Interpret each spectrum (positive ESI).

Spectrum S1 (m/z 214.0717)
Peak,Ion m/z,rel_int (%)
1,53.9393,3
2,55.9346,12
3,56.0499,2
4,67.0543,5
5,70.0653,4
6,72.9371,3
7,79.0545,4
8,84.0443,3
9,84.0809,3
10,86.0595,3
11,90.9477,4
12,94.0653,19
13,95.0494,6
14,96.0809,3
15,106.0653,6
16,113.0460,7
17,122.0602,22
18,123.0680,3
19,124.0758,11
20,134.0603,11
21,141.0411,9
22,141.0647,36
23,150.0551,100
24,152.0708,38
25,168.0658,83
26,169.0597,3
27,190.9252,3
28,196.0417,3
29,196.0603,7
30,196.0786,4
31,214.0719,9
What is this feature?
Ion C9H12NO5+, likely [M+H]+ of C9H11NO5; structure open. Eluted at 1.1 min.
Structure candidates for C9H11NO5 [M+H]+, most likely first: Cc1ncc(CO)c(C(O)C(=O)O)c1O: 0.09 | 2-[3-hydroxy-4,5-bis(hydroxymethyl)-2-pyridinyl]acetic acid, O=C(O)Cc1ncc(CO)c(CO)c1O: 0.08 | other: 0.83
Annotated peaks: m/z 214.0719 precursor | m/z 196.0603 C9H10NO4+ loss of H2O | m/z 168.0658 C8H10NO3+ loss of CH2O2 | m/z 152.0708 C8H10NO2+ loss of CH2O3 | m/z 150.0551 C8H8NO2+ loss of CH2O2 + H2O | m/z 134.0603 C8H8NO+ loss of CH4O4 | m/z 124.0758 C7H10NO+ loss of C2H2O4 | m/z 122.0602 C7H8NO+ loss of C2H4O4 | m/z 106.0653 C7H8N+ | m/z 95.0494 C6H7O+ | m/z 94.0653 C6H8N+ | m/z 67.0543 C5H7+

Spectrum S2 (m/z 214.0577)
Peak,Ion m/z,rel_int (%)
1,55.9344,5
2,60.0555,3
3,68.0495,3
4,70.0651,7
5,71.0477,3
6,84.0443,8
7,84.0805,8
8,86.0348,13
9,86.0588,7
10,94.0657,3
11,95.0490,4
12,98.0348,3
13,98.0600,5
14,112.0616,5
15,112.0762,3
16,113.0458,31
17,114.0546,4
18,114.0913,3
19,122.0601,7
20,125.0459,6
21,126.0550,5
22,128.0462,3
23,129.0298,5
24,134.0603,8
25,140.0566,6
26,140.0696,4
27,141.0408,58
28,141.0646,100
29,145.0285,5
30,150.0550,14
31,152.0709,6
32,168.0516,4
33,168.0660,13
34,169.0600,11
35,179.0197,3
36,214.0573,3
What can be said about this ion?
Ion C6H8N5O4+, likely [M+H]+ of C6H7N5O4; structure open. Eluted at 1.1 min.
Annotated peaks: m/z 214.0573 precursor | m/z 169.0600 C5H7N5O2+• | m/z 168.0516 C5H6N5O2+ loss of CH2O2 | m/z 141.0408 C4H5N4O2+ loss of C2H3NO2 | m/z 129.0298 C4H5N2O3+ loss of C2H3N3O | m/z 125.0459 C4H5N4O+ loss of C2H3NO3 | m/z 84.0443 C4H6NO+ | m/z 70.0651 C4H8N+

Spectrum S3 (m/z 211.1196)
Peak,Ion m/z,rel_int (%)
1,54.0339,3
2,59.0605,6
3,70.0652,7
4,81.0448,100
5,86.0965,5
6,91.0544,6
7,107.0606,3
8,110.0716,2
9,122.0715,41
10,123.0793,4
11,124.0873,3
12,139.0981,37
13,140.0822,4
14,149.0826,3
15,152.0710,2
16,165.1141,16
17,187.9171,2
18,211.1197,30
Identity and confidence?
Ion C9H15N4O2+, likely [M+H]+ of C9H14N4O2; structure open. Likely class: Diazines. Eluted at 1.1 min.
Structure candidates for C9H14N4O2 [M+H]+, most likely first: Cc1ncc(CNC(=O)C(C)O)c(N)n1 (in silico): 0.19 | other: 0.81
Annotated peaks: m/z 211.1197 precursor | m/z 165.1141 C8H13N4+ loss of CH2O2 | m/z 140.0822 C6H10N3O+ loss of C3H5NO | m/z 139.0981 C6H11N4+ loss of C3H4O2 | m/z 122.0715 C6H8N3+ loss of C3H7NO2 | m/z 91.0544 C7H7+ | m/z 86.0965 C5H12N+ | m/z 81.0448 C4H5N2+ | m/z 70.0652 C4H8N+ | m/z 59.0605 C2H7N2+

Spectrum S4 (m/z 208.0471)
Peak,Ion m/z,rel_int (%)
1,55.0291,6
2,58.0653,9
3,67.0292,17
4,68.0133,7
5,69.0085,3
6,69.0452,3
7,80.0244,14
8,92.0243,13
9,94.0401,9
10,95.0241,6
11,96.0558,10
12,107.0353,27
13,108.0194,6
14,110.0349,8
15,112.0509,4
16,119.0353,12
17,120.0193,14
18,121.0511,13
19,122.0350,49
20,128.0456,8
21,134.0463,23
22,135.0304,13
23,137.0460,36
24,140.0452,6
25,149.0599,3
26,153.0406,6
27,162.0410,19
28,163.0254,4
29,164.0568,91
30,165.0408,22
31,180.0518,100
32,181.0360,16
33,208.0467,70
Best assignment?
Ion C7H6N5O3+, likely [M+H]+ of C7H5N5O3; structure open. Eluted at 1.2 min.
Structure candidates for C7H5N5O3 [M+H]+, most likely first: Pterin-6-carboxylic acid, N=c1nc(O)c2nc(C(=O)O)cnc2[nH]1: 0.23 | other: 0.77
Annotated peaks: m/z 208.0467 precursor | m/z 181.0360 C6H5N4O3+ loss of HCN | m/z 180.0518 C6H6N5O2+ loss of CO | m/z 165.0408 C6H5N4O2+ loss of HNCO | m/z 164.0568 C6H6N5O+ loss of CO2 | m/z 162.0410 C6H4N5O+ loss of CH2O2 | m/z 153.0406 C5H5N4O2+ loss of C2HNO | m/z 140.0452 C5H6N3O2+ loss of C2N2O | m/z 137.0460 C5H5N4O+ loss of C2HNO2 | m/z 135.0304 C5H3N4O+ loss of C2H3NO2 | m/z 134.0463 C5H4N5+ loss of C2H2O3 | m/z 122.0350 C5H4N3O+ loss of C2H2N2O2 | m/z 121.0511 C5H5N4+ loss of C2HNO3 | m/z 119.0353 C5H3N4+ loss of C2H3NO3 | m/z 112.0509 C4H6N3O+ loss of C3N2O2 | m/z 110.0349 C4H4N3O+ loss of C3H2N2O2 | m/z 108.0194 C4H2N3O+ | m/z 107.0353 C4H3N4+ | m/z 96.0558 C4H6N3+ | m/z 95.0241 C4H3N2O+ | m/z 94.0401 C4H4N3+ | m/z 92.0243 C4H2N3+ | m/z 80.0244 C3H2N3+ | m/z 68.0133 C3H2NO+ | m/z 67.0292 C3H3N2+ | m/z 55.0291 C2H3N2+

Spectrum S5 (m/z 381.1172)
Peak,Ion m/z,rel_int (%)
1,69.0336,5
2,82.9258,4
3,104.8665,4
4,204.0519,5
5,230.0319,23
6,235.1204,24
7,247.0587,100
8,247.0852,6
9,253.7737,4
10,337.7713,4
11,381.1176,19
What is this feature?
Not annotated. Eluted at 1.2 min.

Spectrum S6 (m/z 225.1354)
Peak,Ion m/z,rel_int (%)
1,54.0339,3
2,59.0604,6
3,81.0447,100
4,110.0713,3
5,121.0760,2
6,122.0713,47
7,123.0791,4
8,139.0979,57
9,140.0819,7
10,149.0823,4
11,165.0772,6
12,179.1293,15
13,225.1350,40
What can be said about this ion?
Ion C10H17N4O2+, likely [M+H]+ of C10H16N4O2; structure open. Eluted at 1.2 min.
Structure candidates for C10H16N4O2 [M+H]+, most likely first: CCC(O)C(=O)NCc1cnc(C)nc1N (in silico): 0.15 | other: 0.85
Annotated peaks: m/z 225.1350 precursor | m/z 179.1293 C9H15N4+ loss of CH2O2 | m/z 165.0772 C7H9N4O+ loss of C3H8O | m/z 149.0823 C7H9N4+ loss of C3H8O2 | m/z 140.0819 C6H10N3O+ loss of C4H7NO | m/z 139.0979 C6H11N4+ loss of C4H6O2 | m/z 122.0713 C6H8N3+ | m/z 81.0447 C4H5N2+ | m/z 59.0604 C2H7N2+

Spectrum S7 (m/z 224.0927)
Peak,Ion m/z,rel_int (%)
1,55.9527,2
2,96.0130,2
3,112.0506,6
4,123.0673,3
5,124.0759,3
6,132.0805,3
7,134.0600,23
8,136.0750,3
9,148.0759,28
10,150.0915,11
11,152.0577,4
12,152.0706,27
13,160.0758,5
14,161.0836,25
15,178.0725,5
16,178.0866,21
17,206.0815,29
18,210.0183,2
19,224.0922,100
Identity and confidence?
Ion formula C11H14NO4+; adduct and structure open. Eluted at 1.2 min.
Annotated peaks: m/z 224.0922 precursor | m/z 206.0815 C11H12NO3+ loss of H2O | m/z 178.0866 C10H12NO2+ loss of CH2O2 | m/z 161.0836 C10H11NO+• | m/z 160.0758 C10H10NO+ loss of CH2O2 + H2O | m/z 152.0706 C8H10NO2+ loss of C3H4O2 | m/z 150.0915 C9H12NO+ loss of C2H2O3 | m/z 148.0759 C9H10NO+ loss of C2H4O3 | m/z 136.0750 C8H10NO+ loss of C3H4O3 | m/z 134.0600 C8H8NO+ loss of C3H6O3 | m/z 132.0805 C9H10N+ loss of C2H4O4 | m/z 124.0759 C7H10NO+ | m/z 123.0673 C7H9NO+•

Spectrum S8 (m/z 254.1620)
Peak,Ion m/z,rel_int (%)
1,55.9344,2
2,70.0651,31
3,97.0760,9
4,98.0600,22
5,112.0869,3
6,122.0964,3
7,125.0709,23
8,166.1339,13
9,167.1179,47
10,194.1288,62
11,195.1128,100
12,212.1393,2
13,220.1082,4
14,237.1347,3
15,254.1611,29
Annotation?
Ion formula C11H20N5O2+; adduct and structure open. Eluted at 1.2 min.
Annotated peaks: m/z 254.1611 precursor | m/z 195.1128 C10H15N2O2+ loss of CH5N3 | m/z 194.1288 C10H16N3O+ loss of CH4N2O | m/z 167.1179 C9H15N2O+ loss of C2H5N3O | m/z 166.1339 C9H16N3+ loss of C2H4N2O2 | m/z 125.0709 C6H9N2O+ | m/z 98.0600 C5H8NO+ | m/z 97.0760 C5H9N2+ | m/z 70.0651 C4H8N+

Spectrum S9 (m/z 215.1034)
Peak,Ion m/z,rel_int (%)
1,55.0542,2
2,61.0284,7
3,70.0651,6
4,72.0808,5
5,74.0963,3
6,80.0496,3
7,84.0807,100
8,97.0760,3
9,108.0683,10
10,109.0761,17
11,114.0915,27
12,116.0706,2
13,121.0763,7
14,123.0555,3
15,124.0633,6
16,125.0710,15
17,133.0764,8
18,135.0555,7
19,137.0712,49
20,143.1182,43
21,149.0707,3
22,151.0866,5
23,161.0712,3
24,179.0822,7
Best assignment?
Ion C9H15N2O4+, likely [M+H]+ of C9H14N2O4; structure open. Likely class: Diazines. Eluted at 1.2 min.
Structure candidates for C9H14N2O4 [M+H]+, most likely first: 1-(5-methylpyrazin-2-yl)butane-1,2,3,4-tetrol, Cc1cnc(C(O)C(O)C(O)CO)cn1: 0.11 | 1-(6-methylpyrazin-2-yl)butane-1,2,3,4-tetrol, Cc1cncc(C(O)C(O)C(O)CO)n1: 0.07 | other: 0.82
Annotated peaks: m/z 179.0822 C9H11N2O2+ loss of 2 H2O | m/z 151.0866 C8H11N2O+ loss of CH2O2 + H2O | m/z 143.1182 C7H15N2O+ loss of C2O3 | m/z 137.0712 C7H9N2O+ loss of C2H6O3 | m/z 135.0555 C7H7N2O+ loss of C2H8O3 | m/z 133.0764 C8H9N2+ loss of CH6O4 | m/z 125.0710 C6H9N2O+ loss of C3H6O3 | m/z 121.0763 C7H9N2+ loss of C2H6O4 | m/z 114.0915 C6H12NO+ | m/z 109.0761 C6H9N2+ | m/z 108.0683 C6H8N2+• | m/z 84.0807 C5H10N+ | m/z 72.0808 C4H10N+ | m/z 70.0651 C4H8N+ | m/z 61.0284 C2H5O2+

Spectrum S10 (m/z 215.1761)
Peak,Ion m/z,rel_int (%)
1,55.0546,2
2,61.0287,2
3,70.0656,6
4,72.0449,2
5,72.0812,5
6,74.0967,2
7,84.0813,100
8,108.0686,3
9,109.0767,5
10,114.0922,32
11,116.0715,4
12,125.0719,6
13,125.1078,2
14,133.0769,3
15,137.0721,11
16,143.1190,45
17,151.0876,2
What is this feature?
Ion formula C11H23N2O2+; adduct and structure open. Eluted at 1.2 min.
Annotated peaks: m/z 114.0922 C6H12NO+ | m/z 109.0767 C6H9N2+ | m/z 84.0813 C5H10N+ | m/z 72.0812 C4H10N+ | m/z 70.0656 C4H8N+

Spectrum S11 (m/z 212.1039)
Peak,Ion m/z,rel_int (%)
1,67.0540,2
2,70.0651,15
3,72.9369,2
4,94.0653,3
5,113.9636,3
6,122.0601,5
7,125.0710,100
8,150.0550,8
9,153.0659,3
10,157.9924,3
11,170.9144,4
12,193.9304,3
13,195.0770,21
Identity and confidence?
Ion C9H14N3O3+, likely [M+H]+ of C9H13N3O3; structure open. Eluted at 1.2 min.
Structure candidates for C9H13N3O3 [M+H]+, most likely first: NC(=O)CC1NC(=O)C2CCCN2C1=O (in silico): 0.12 | other: 0.88
Annotated peaks: m/z 195.0770 C9H11N2O3+ loss of NH3 | m/z 150.0550 C8H8NO2+ loss of CH6N2O | m/z 125.0710 C6H9N2O+ loss of C3H5NO2 | m/z 122.0601 C7H8NO+ loss of C2H6N2O2 | m/z 70.0651 C4H8N+

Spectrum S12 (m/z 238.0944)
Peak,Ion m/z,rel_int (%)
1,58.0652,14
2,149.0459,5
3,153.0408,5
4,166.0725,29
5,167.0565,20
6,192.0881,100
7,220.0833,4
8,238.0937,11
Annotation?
Ion C9H12N5O3+, likely [M+H]+ of C9H11N5O3; structure open. Eluted at 1.3 min.
Annotated peaks: m/z 238.0937 precursor | m/z 192.0881 C8H10N5O+ loss of CH2O2 | m/z 167.0565 C6H7N4O2+ loss of C3H5NO | m/z 166.0725 C6H8N5O+ loss of C3H4O2 | m/z 153.0408 C5H5N4O2+ loss of C4H7NO | m/z 149.0459 C6H5N4O+ loss of C3H7NO2 | m/z 58.0652 C3H8N+

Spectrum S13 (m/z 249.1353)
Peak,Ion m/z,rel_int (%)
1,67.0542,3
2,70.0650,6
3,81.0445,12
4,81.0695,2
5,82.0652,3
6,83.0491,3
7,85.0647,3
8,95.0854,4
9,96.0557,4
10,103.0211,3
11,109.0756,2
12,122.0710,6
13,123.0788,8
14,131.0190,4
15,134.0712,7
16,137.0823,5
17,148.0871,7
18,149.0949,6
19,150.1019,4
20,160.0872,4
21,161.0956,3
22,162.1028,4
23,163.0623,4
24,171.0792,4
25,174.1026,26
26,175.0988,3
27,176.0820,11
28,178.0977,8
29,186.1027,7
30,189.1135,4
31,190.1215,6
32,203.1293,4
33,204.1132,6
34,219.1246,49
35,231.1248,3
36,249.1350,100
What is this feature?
Best ion formula, uncertain: C12H17N4O2+. Eluted at 1.4 min.
Annotated peaks: m/z 249.1350 precursor | m/z 231.1248 C12H15N4O+ loss of H2O | m/z 219.1246 C11H15N4O+ loss of CH2O | m/z 204.1132 C11H14N3O+ loss of CH3NO | m/z 203.1293 C11H15N4+ loss of CH2O2 | m/z 190.1215 C10H14N4+• | m/z 189.1135 C10H13N4+ loss of C2H4O2 | m/z 186.1027 C11H12N3+ loss of CH5NO2 | m/z 178.0977 C9H12N3O+ loss of C3H5NO | m/z 176.0820 C9H10N3O+ loss of C3H7NO | m/z 174.1026 C10H12N3+ loss of C2H5NO2 | m/z 163.0623 C7H7N4O+ loss of C5H10O | m/z 162.1028 C9H12N3+ loss of C3H5NO2 | m/z 160.0872 C9H10N3+ loss of C3H7NO2 | m/z 150.1019 C8H12N3+ loss of C4H5NO2 | m/z 149.0949 C8H11N3+• | m/z 148.0871 C8H10N3+ | m/z 137.0823 C6H9N4+ | m/z 134.0712 C7H8N3+ | m/z 123.0788 C6H9N3+• | m/z 122.0710 C6H8N3+ | m/z 109.0756 C6H9N2+ | m/z 96.0557 C4H6N3+ | m/z 95.0854 C7H11+ | m/z 85.0647 C5H9O+ | m/z 82.0652 C5H8N+ | m/z 81.0695 C6H9+ | m/z 81.0445 C4H5N2+ | m/z 70.0650 C4H8N+ | m/z 67.0542 C5H7+

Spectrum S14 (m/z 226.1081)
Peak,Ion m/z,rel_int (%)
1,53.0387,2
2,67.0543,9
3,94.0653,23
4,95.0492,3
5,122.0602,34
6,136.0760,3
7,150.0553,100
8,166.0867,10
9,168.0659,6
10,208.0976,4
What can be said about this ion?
Ion C11H16NO4+, likely [M+H]+ of C11H15NO4; structure open. Eluted at 1.4 min.
Annotated peaks: m/z 168.0659 C8H10NO3+ loss of C3H6O | m/z 166.0867 C9H12NO2+ loss of C2H4O2 | m/z 150.0553 C8H8NO2+ loss of C3H8O2 | m/z 122.0602 C7H8NO+ | m/z 94.0653 C6H8N+ | m/z 67.0543 C5H7+

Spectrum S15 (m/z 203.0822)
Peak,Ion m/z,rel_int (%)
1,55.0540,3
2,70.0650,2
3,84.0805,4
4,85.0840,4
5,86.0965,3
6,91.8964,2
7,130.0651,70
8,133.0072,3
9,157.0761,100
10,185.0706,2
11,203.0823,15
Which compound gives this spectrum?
Ion formula C11H11N2O2+; adduct and structure open. Eluted at 1.4 min.
Structure candidates for C11H10N2O2 [M+H]+, most likely first: Imino-tryptophan, N=C(Cc1c[nH]c2ccccc12)C(=O)O: 0.11 | other: 0.89
Annotated peaks: m/z 203.0823 precursor | m/z 157.0761 C10H9N2+ loss of CH2O2 | m/z 130.0651 C9H8N+ loss of C2H3NO2

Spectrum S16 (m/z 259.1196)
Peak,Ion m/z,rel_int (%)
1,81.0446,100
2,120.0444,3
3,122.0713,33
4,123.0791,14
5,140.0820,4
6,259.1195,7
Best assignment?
Ion C13H15N4O2+, likely [M+H]+ of C13H14N4O2; structure open. Eluted at 1.7 min.
Structure candidates for C13H14N4O2 [M+H]+, most likely first: Cc1ncc(CNc2ccc(C(=O)O)cc2)c(N)n1 (in silico): 0.15 | other: 0.85
Annotated peaks: m/z 259.1195 precursor | m/z 123.0791 C6H9N3+• | m/z 122.0713 C6H8N3+ | m/z 81.0446 C4H5N2+

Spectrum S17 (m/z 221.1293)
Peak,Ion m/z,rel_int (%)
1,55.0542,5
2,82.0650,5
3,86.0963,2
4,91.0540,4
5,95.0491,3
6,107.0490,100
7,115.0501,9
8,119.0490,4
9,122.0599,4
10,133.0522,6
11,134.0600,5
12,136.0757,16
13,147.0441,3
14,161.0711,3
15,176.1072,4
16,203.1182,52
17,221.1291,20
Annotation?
Ion C12H17N2O2+, likely [M+H]+ of C12H16N2O2; structure open. Eluted at 1.7 min.
Annotated peaks: m/z 221.1291 precursor | m/z 203.1182 C12H15N2O+ loss of H2O | m/z 136.0757 C8H10NO+ loss of C4H7NO | m/z 134.0600 C8H8NO+ loss of C4H9NO | m/z 122.0599 C7H8NO+ loss of C5H9NO | m/z 115.0501 C4H7N2O2+ | m/z 107.0490 C7H7O+ | m/z 91.0540 C7H7+ | m/z 82.0650 C5H8N+ | m/z 55.0542 C4H7+

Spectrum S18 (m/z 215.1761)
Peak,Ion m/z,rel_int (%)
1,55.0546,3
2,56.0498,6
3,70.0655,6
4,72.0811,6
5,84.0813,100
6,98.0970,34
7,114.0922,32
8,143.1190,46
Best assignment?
Ion formula C11H23N2O2+; adduct and structure open. Eluted at 1.7 min.
Annotated peaks: m/z 114.0922 C6H12NO+ | m/z 98.0970 C6H12N+ | m/z 84.0813 C5H10N+ | m/z 72.0811 C4H10N+ | m/z 70.0655 C4H8N+ | m/z 56.0498 C3H6N+

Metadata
Organism: Escherichia coli
Mass spectrometer: Orbitrap ID-X
Extract: butanol
Genotype: empty vector control
Method: Orbitrap ID-X LC-MS/MS
Data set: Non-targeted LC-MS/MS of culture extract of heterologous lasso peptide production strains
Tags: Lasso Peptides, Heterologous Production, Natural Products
